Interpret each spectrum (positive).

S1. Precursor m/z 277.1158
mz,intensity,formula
277.1161,100,precursor
189.1000,33,C9H14N2NaO+ loss of C3H4O3
254.0337,11,
190.0840,10,C9H13NNaO2+ loss of C3H5NO2
236.0229,9,
210.0438,8,
235.1055,5,C10H16N2NaO3+ loss of C2H2O
192.0335,5,
113.0601,4,C6H9O2+
180.0635,3,C7H11NNaO3+ loss of C5H7NO
259.1098,3,
259.0564,3,
131.0705,2,C6H11O3+
186.0916,2,C12H12NO+ loss of H6NNaO3
Assignment: Ion C12H18N2NaO4+, likely [M+Na]+ of C12H18N2O4; structure open. Eluted at 154 s.

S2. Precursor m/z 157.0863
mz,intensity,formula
97.0653,100,C6H9O+ loss of C2H4O2
139.0755,20,C8H11O2+ loss of H2O
111.0808,18,C7H11O+ loss of CH2O2
157.0864,11,precursor
93.0704,7,C7H9+ loss of CH2O2 + H2O
87.0446,4,
Assignment: The ion is C8H13O3+. Eluted at 116 s.

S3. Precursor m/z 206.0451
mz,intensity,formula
206.0449,100,precursor
178.0500,91,C9H8NO3+ loss of CO
137.0598,7,
132.0445,5,C8H6NO+ loss of C2H2O3
Assignment: Ion C10H8NO4+, likely [M+H]+ of C10H7NO4; structure open. Class: Quinolines and derivatives. Eluted at 151 s.
Possible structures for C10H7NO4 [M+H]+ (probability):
  xanthurenic acid, O=C(O)c1cc(O)c2cccc(O)c2n1 (0.30)
  6-hydroxykynurenic acid, O=C(O)c1cc(=O)c2cc(O)ccc2[nH]1 (0.07)
  (8-hydroxy-4-oxo-1H-quinolin-2-yl) formate, O=COc1cc(=O)c2cccc(O)c2[nH]1 (0.04)
  other (0.59)

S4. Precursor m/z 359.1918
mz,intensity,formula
189.0871,100,C7H13N2O4+
86.0606,32,C4H8NO+
143.1180,14,C7H15N2O+
86.0970,8,C5H12N+
Assignment: Ion C15H27N4O6+, likely [M+H]+ of C15H26N4O6; structure open. Class: Carboxylic acids and derivatives. Eluted at 122 s.
Possible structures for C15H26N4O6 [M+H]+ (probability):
  CC(C)CC(NC(=O)CN)C(=O)N1CC(O)CC1C(=O)NCC(=O)O (in silico) (0.10)
  CCC(C)C(NC(=O)CN)C(=O)N1CC(O)CC1C(=O)NCC(=O)O (in silico) (0.04)
  other (0.86)

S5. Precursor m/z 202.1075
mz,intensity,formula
85.0654,100,C5H9O+
96.0449,37,C5H6NO+
107.0496,23,C7H7O+ loss of C2H9NO3
202.1063,20,precursor
76.0400,15,C2H6NO2+
127.0756,15,C7H11O2+ loss of C2H5NO2
124.0760,13,C7H10NO+ loss of C2H6O3
170.0812,9,C8H12NO3+ loss of CH4O
152.0707,8,C8H10NO2+ loss of CH6O2
156.1018,8,C8H14NO2+ loss of CH2O2
184.0970,8,C9H14NO3+ loss of H2O
184.0428,8,
81.0705,7,C6H9+
145.0860,6,C7H13O3+ loss of C2H3NO
Assignment: The ion is C9H16NO4+. Class: Carboxylic acids and derivatives. Eluted at 147 s.

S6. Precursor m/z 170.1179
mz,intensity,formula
152.1071,100,C9H14NO+ loss of H2O
170.1176,77,precursor
93.0704,60,C7H9+ loss of C2H7NO2
135.0806,38,C9H11O+ loss of H2O + NH3
107.0860,28,C8H11+ loss of CH5NO2
124.0761,14,C7H10NO+ loss of C2H6O
153.0911,12,C9H13O2+ loss of NH3
79.0549,12,C6H7+ loss of C3H9NO2
124.1124,12,C8H14N+ loss of CH2O2
98.0606,11,C5H8NO+ loss of C4H8O
109.1017,9,C8H13+ loss of CH3NO2
134.0966,8,C9H12N+ loss of 2 H2O
91.0548,7,C7H7+ loss of C2H9NO2
81.0705,7,C6H9+ loss of C3H7NO2
Assignment: Ion C9H16NO2+, likely [M+H]+ of C9H15NO2; structure open. Eluted at 152 s.

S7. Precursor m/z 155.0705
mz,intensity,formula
111.0445,100,C6H7O2+ loss of C2H4O
81.0705,88,C6H9+ loss of C2H2O3
109.0652,69,C7H9O+ loss of CH2O2
155.0704,53,precursor
137.0599,43,C8H9O2+ loss of H2O
113.9640,26,
83.0498,24,C5H7O+ loss of C3H4O2
127.0756,17,C7H11O2+ loss of CO
79.0549,13,C6H7+ loss of C2H4O3
129.0548,12,C6H9O3+ loss of C2H2
85.0290,11,C4H5O2+ loss of C4H6O
91.0548,10,C7H7+ loss of CH2O2 + H2O
99.0446,9,C5H7O2+ loss of C3H4O
93.0704,9,C7H9+ loss of CH2O3
Assignment: The ion is C8H11O3+. Eluted at 152 s.

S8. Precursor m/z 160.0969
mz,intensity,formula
76.0400,100,C2H6NO2+ loss of C5H8O
85.0654,58,C5H9O+ loss of C2H5NO2
113.9641,14,
98.0686,5,
131.9744,4,
Assignment: Ion C7H14NO3+, likely [M+H]+ of C7H13NO3; structure open. Class: Carboxylic acids and derivatives. Eluted at 131 s.
Possible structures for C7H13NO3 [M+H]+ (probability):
  Gly-C5:0, CCCCC(=O)NCC(=O)O (0.07)
  Isovalerylglycine, CC(C)CC(=O)NCC(=O)O (0.07)
  other (0.86)

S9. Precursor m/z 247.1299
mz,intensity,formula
86.0971,100,C5H12N+
201.1233,85,C9H17N2O3+ loss of CH2O2
132.1021,50,C6H14NO2+
88.0399,15,C3H6NO2+
166.0864,15,C9H12NO2+ loss of CH7NO3
212.0918,13,C10H14NO4+ loss of H2O + NH3
155.1180,10,C8H15N2O+ loss of C2H4O4
81.0705,9,C6H9+
99.0809,9,C6H11O+
116.0711,7,C5H10NO2+
183.1132,7,C9H15N2O2+ loss of CH2O2 + H2O
184.0969,7,C9H14NO3+ loss of CH5NO2
84.0814,6,C5H10N+
229.1194,5,C10H17N2O4+ loss of H2O
Assignment: Ion C10H19N2O5+, likely [M+H]+ of C10H18N2O5; structure open. Eluted at 121 s.
Possible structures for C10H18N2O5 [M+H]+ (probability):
  beta-Aspartylleucine, CC(C)CC(NC(=O)CC(N)C(=O)O)C(=O)O (0.24)
  Asp-Ile, CCC(C)C(NC(=O)C(N)CC(=O)O)C(=O)O (0.03)
  other (0.73)

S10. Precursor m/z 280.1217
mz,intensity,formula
141.0912,100,C8H13O2+
97.0653,51,C6H9O+
123.0808,35,C8H11O+
263.0948,20,C11H19O5S+ loss of NH3
280.1199,17,precursor
95.0861,17,C7H11+
81.0706,9,C6H9+
159.1016,7,C8H15O3+
216.0543,6,
234.0646,6,
190.0751,4,
164.0707,4,
122.0271,3,
Assignment: The ion is C11H22NO5S+. Class: Carboxylic acids and derivatives. Eluted at 137 s.

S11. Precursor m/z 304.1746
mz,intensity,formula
304.1758,100,precursor
85.0291,48,C4H5O2+
125.0600,40,C7H9O2+
143.0705,30,C7H11O3+
130.0501,18,C5H8NO3+
107.0496,18,C7H7O+
227.0916,17,C11H15O5+ loss of C3H11NO
245.1025,15,C11H17O6+ loss of C3H9N
161.0811,11,C7H13O4+
245.1288,9,
115.0758,7,C6H11O2+
88.0400,6,C3H6NO2+
145.0974,6,
97.0653,5,C6H9O+
Assignment: Lipid: CAR 7:1;O2 (C14H25NO6, [M+H]+). The places of the oxygens and of any double bond are not determined. Eluted at 143 s.

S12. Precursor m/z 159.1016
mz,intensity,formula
97.0653,100,C6H9O+ loss of C2H6O2
141.0910,43,C8H13O2+ loss of H2O
81.0705,29,C6H9+ loss of C2H6O3
99.0808,17,C6H11O+ loss of C2H4O2
95.0860,16,C7H11+ loss of CH2O2 + H2O
123.0806,8,C8H11O+ loss of 2 H2O
Assignment: Ion C8H15O3+, likely [M+H]+ of C8H14O3; structure open. Eluted at 141 s.

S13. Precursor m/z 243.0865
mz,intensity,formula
243.0867,100,precursor
155.0704,99,C8H11O3+ loss of C3H4O3
140.0469,62,C7H8O3+•
181.0496,61,C9H9O4+ loss of C2H6O2
193.0497,29,C10H9O4+ loss of CH6O2
207.0655,28,C11H11O4+ loss of 2 H2O
225.0761,20,C11H13O5+ loss of H2O
165.0548,20,C9H9O3+ loss of C2H6O3
137.0599,14,C8H9O2+
195.0652,14,C10H11O4+ loss of CH4O2
179.0702,13,C10H11O3+ loss of CH2O2 + H2O
123.0443,12,C7H7O2+
161.0962,12,
172.0869,12,
Assignment: Ion C11H15O6+, likely [M+H]+ of C11H14O6; structure open. Eluted at 147 s.
Possible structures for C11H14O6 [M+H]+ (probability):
  2,3-dihydroxy-1-(4-hydroxy-3,5-dimethoxyphenyl)propan-1-one, COc1cc(C(=O)C(O)CO)cc(OC)c1O (0.48)
  methyl 2-hydroxy-2-(4-hydroxy-3,5-dimethoxyphenyl)acetate, COC(=O)C(O)c1cc(OC)c(O)c(OC)c1 (0.04)
  other (0.48)

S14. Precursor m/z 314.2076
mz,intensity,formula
314.2075,100,precursor
110.0717,38,C5H8N3+
268.2020,31,C14H26N3O2+ loss of CH2O2
156.0769,16,C6H10N3O2+
95.0609,7,C5H7N2+
112.0873,5,C5H10N3+
270.2176,3,C14H28N3O2+ loss of CO2
253.1911,3,
269.1859,2,
83.0610,2,C4H7N2+
240.1832,1,
Assignment: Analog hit: a known compound | CCCCCCCC(C)NC(Cc1cnc[nH]1)C(=O)O | [M+H]+ | delta +31.9898 | +O2. Likely C15H27N3O4, observed as [M+H]+. Suggests two more oxygens. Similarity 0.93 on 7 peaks. Eluted at 139 s.

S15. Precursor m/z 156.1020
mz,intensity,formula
156.1021,100,precursor
86.0607,53,C4H8NO+ loss of C4H6O
138.0914,11,C8H12NO+ loss of H2O
100.0762,8,C5H10NO+ loss of C3H4O
110.0969,5,C7H12N+ loss of CH2O2
110.0606,4,C6H8NO+ loss of C2H6O
128.0708,4,C6H10NO2+ loss of C2H4
98.0605,4,C5H8NO+ loss of C3H6O
82.0657,3,C5H8N+ loss of C3H6O2
128.1073,2,C7H14NO+ loss of CO
128.1436,2,
138.0548,2,
112.0761,2,
Assignment: The ion is C8H14NO2+. Eluted at 125 s.

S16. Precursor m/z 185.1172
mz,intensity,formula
113.0601,100,C6H9O2+ loss of C4H8O
125.0964,89,C8H13O+ loss of C2H4O2
121.1015,68,C9H13+ loss of CH2O2 + H2O
139.1119,67,C9H15O+ loss of CH2O2
107.0860,66,C8H11+ loss of C2H6O3
93.0704,53,C7H9+ loss of C3H8O3
167.1066,52,C10H15O2+ loss of H2O
84.9603,44,
149.0962,41,C10H13O+ loss of 2 H2O
97.0653,38,C6H9O+ loss of C4H8O2
139.0757,36,C8H11O2+ loss of C2H6O
87.0447,31,C4H7O2+ loss of C6H10O
185.1169,30,precursor
167.0700,26,
Assignment: The ion is C10H17O3+. Eluted at 127 s.

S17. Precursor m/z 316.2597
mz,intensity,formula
228.1596,100,C12H22NO3+ loss of C4H12N2
316.2596,63,precursor
299.2331,42,C16H31N2O3+ loss of NH3
245.1861,15,C12H25N2O3+ loss of C4H9N
210.1490,5,
189.1123,3,
Assignment: Ion C16H34N3O3+, likely [M+H]+ of C16H33N3O3; structure open. Eluted at 157 s.
Possible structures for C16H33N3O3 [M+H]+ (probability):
  NCCCCNCCCNC(=O)CCCCCCCC(=O)O (in silico) (0.09)
  NCCCNCCCCNC(=O)CCCCCCCC(=O)O (in silico) (0.07)
  other (0.84)

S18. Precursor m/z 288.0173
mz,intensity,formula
242.0119,100,C9H8NO5S+ loss of CH2O2
162.0551,64,C9H8NO2+
189.1236,10,
270.0070,10,C10H8NO6S+ loss of H2O
172.0969,8,
81.0705,5,
85.0291,4,C4H5O2+
288.0178,4,precursor
100.0763,4,
Assignment: Ion C10H10NO7S+, likely [M+H]+ of C10H9NO7S; structure open. Eluted at 138 s.
Possible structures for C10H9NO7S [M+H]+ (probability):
  O=C(O)CC1C(=O)Nc2ccc(OS(=O)(=O)O)cc21 (in silico) (0.14)
  other (0.86)

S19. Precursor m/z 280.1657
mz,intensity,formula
280.1657,100,precursor
175.1232,17,C11H15N2+
109.0765,14,C6H9N2+
193.1337,13,C11H17N2O+ loss of C3H5NO2
238.1551,12,C12H20N3O2+ loss of C2H2O
192.1497,10,C11H18N3+ loss of C3H4O3
220.0946,10,
84.0814,9,C5H10N+
105.0340,8,C7H5O+
236.1759,4,C13H22N3O+ loss of CO2
177.1387,4,C11H17N2+
86.0970,2,C5H12N+
194.1655,2,C11H20N3+ loss of C3H2O3
121.0763,2,C7H9N2+
Assignment: Ion C14H22N3O3+, likely [M+H]+ of C14H21N3O3; structure open. Eluted at 156 s.

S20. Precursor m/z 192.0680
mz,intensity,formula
75.0270,100,C3H7S+
128.1072,72,C7H14NO+ loss of O2S
89.0426,60,C4H9S+
144.0656,53,C6H10NO3+ loss of CH4S
146.0603,52,
104.0533,50,C4H10NS+ loss of C3H4O3
192.0652,34,
98.0606,33,C5H8NO+ loss of C2H6O2S
150.0585,25,C5H12NO2S+ loss of C2H2O
117.0372,21,C5H9OS+ loss of C2H5NO2
133.0320,17,C5H9O2S+ loss of C2H5NO
76.0400,10,C2H6NO2+
174.0557,7,
146.0964,7,
Assignment: Ion C7H14NO3S+, likely [M+H]+ of C7H13NO3S; structure open. Class: Carboxylic acids and derivatives. Eluted at 125 s.

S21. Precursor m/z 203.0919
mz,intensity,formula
111.0445,100,C6H7O2+ loss of C3H8O3
101.0602,60,C5H9O2+
129.0548,52,C6H9O3+ loss of C3H6O2
203.0915,47,precursor
83.0498,27,C5H7O+
155.0816,26,
113.0600,20,C6H9O2+ loss of C3H6O3
121.1015,18,
125.0964,18,C8H13O+ loss of CH2O4
107.0859,17,C8H11+ loss of CH4O5
86.0970,14,
167.1067,14,
139.1118,14,
93.0704,14,C7H9+
Assignment: Level 4: C9H15O5+. Eluted at 138 s.

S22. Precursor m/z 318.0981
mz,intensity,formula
203.9939,100,C4H7NNaO5S+
174.0197,30,
148.0040,23,
318.0980,22,precursor
272.0927,17,C10H19NNaO4S+ loss of CH2O2
300.0872,6,C11H19NNaO5S+ loss of H2O
160.0040,5,
Assignment: Ion C11H21NNaO6S+, likely [M+Na]+ of C11H21NO6S; structure open. Class: Fatty Acyls. Eluted at 158 s.

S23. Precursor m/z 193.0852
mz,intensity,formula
161.0597,100,C10H9O2+ loss of CH4O
133.0649,65,C9H9O+ loss of C2H4O2
105.0703,52,C8H9+ loss of C3H4O3
193.0851,12,precursor
115.0545,9,C9H7+ loss of C2H6O3
143.0605,5,
103.0546,3,
Assignment: The ion is C11H13O3+. Class: Phenols. Eluted at 154 s.

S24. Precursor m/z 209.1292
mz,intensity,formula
209.1287,100,precursor
125.0712,60,C6H9N2O+ loss of C5H8O
153.0659,13,C7H9N2O2+ loss of C4H8
149.0600,4,C9H9O2+ loss of C2H8N2
149.0963,3,C10H13O+ loss of CH4N2O
153.1388,3,C9H17N2+ loss of C2O2
181.1339,2,
103.0759,2,
177.0547,2,
81.0706,2,
148.1122,2,
131.0859,2,
Assignment: The ion is C11H17N2O2+. Eluted at 156 s.

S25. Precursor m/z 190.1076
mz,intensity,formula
137.0598,100,C8H9O2+ loss of 2 H2O + NH3
173.0809,100,C8H13O4+ loss of NH3
155.0703,40,C8H11O3+ loss of H2O + NH3
109.0652,20,C7H9O+ loss of CH7NO3
127.0756,17,C7H11O2+ loss of CH5NO2
81.0705,13,C6H9+
111.0444,10,C6H7O2+ loss of C2H9NO2
Assignment: The ion is C8H16NO4+. Eluted at 146 s.

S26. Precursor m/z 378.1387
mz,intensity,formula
199.0604,100,C9H11O5+
155.0704,66,C8H11O3+
140.0470,44,C7H8O3+•
123.0444,13,C7H7O2+
85.0291,12,C4H5O2+
181.0497,10,C9H9O4+
202.0479,7,
180.0869,5,C6H14NO5+
95.0497,5,C6H7O+
145.0496,4,C6H9O4+
137.0601,4,
167.0707,3,
164.0377,3,
Assignment: Glucosyringic acid, COc1cc(C(=O)O)cc(OC)c1OC1OC(CO)C(O)C(O)C1O or a close isomer (C15H20O10, [M+NH4]+). Class: Tannins. Eluted at 146 s.
Possible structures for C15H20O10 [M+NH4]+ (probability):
  Glucosyringic acid, COc1cc(C(=O)O)cc(OC)c1OC1OC(CO)C(O)C(O)C1O (0.40)
  Benzoic acid + 1O, 2MeO, O-Hex, COc1cc(C(=O)OC2OC(CO)C(O)C(O)C2O)cc(OC)c1O (0.12)
  other (0.48)

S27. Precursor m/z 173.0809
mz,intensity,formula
137.0598,100,C8H9O2+ loss of 2 H2O
109.0652,75,C7H9O+ loss of CH2O2 + H2O
81.0705,41,C6H9+ loss of C2H4O4
127.0756,31,C7H11O2+ loss of CH2O2
111.0444,26,C6H7O2+ loss of C2H6O2
155.0703,19,C8H11O3+ loss of H2O
173.0809,11,precursor
85.0654,6,C5H9O+ loss of C3H4O3
79.0549,6,C6H7+ loss of C2H6O4
93.0704,5,C7H9+ loss of CH4O4
83.0497,4,
85.0290,4,
84.0814,4,
119.0494,4,
Assignment: The ion is C8H13O4+. Possibly an in-source product of S25. Eluted at 145 s.

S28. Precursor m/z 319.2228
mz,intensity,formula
84.0815,100,C5H10N+
319.2231,99,precursor
130.0866,92,C6H12NO2+
259.2018,21,C13H27N2O3+ loss of C2H4O2
203.9940,20,
201.1027,14,
204.9969,12,
190.1440,11,C9H20NO3+
101.0602,8,C5H9O2+
301.2122,8,C15H29N2O4+ loss of H2O
196.1699,7,C12H22NO+
174.0200,6,
172.1335,6,C9H18NO2+
212.2011,6,C13H26NO+
Assignment: Ion C15H31N2O5+, likely [M+H]+ of C15H30N2O5; structure open. Class: Carboxylic acids and derivatives. Eluted at 157 s.

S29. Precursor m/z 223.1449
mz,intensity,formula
223.1447,100,precursor
120.0811,81,C8H10N+
180.1020,46,C10H14NO2+ loss of C2H5N
182.0790,45,
116.0710,42,C5H10NO2+
94.0657,41,C6H8N+
206.1177,30,C12H16NO2+ loss of NH3
142.0864,24,C7H12NO2+ loss of C5H7N
98.0606,20,C5H8NO+
122.0967,13,C8H12N+
150.0916,11,C9H12NO+ loss of C3H7NO
124.0760,10,C7H10NO+ loss of C5H9NO
96.0813,8,C6H10N+
123.0808,7,C8H11O+
Assignment: The ion is C12H19N2O2+. Eluted at 115 s.

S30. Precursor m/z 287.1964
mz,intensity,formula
287.1965,100,precursor
182.1541,58,C11H20NO+
84.0814,38,C5H10N+
130.0865,26,C6H12NO2+
227.1755,23,C12H23N2O2+ loss of C2H4O2
245.1860,15,C12H25N2O3+ loss of C2H2O
126.0916,6,C7H12NO+
181.1700,4,
172.0968,3,C8H14NO3+
189.1236,3,
116.1073,2,
269.1852,2,
129.1024,2,
251.1757,2,C14H23N2O2+ loss of 2 H2O
Assignment: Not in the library, but it fragments like a known compound (CCCNCCCCC(NC(C)=O)C(=O)O) offset by +56.0262 = +C3H4O. Ion C14H27N2O4+, neutral C14H26N2O4. Treat the relationship as a lead only. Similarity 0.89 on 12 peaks. Eluted at 150 s.

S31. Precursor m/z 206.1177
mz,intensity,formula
206.1176,100,precursor
137.0598,65,C8H9O2+ loss of C4H7N
191.0941,12,C11H13NO2+•
178.0499,5,
81.0579,2,
Assignment: The ion is C12H16NO2+. Eluted at 161 s.

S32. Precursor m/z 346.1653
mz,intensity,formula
346.1652,100,precursor
285.1361,26,C17H19NO3+•
246.1126,13,C14H16NO3+
186.0916,6,C12H12NO+
101.0602,5,C5H9O2+
284.1283,5,C17H18NO3+ loss of C2H6O2
185.0837,4,C12H11NO+•
286.1441,3,C17H20NO3+ loss of C2H4O2
153.0548,1,C8H9O3+
83.0497,1,C5H7O+
168.0809,1,C12H10N+
184.0760,1,
137.0596,1,
Assignment: Precursor ion composition C19H24NO5+; no structure assigned. Eluted at 143 s.

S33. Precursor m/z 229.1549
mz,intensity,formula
116.0709,100,C5H10NO2+
86.0970,48,C5H12N+
229.1541,15,precursor
158.1176,11,C8H16NO2+ loss of C3H5NO
140.1070,5,C8H14NO+ loss of C3H7NO2
Assignment: Ion C11H21N2O3+, likely [M+H]+ of C11H20N2O3; structure open. Class: Carboxylic acids and derivatives. Eluted at 145 s.
Possible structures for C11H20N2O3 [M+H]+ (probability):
  H-Ile-Pro-OH, CCC(C)C(N)C(=O)N1CCCC1C(=O)O (0.29)
  Leucylproline, CC(C)CC(N)C(=O)N1CCCC1C(=O)O (0.17)
  other (0.54)

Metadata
Organism: Mus musculus
Instrument: Q Exactive
Preparation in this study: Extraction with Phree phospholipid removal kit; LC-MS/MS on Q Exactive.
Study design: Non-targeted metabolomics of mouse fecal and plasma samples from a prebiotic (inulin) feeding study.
Sample metadata: treatment: inulin prebiotic; extract: Phree phospholipid removal kit
Dataset: Plasma and Fecal Samples
MassIVE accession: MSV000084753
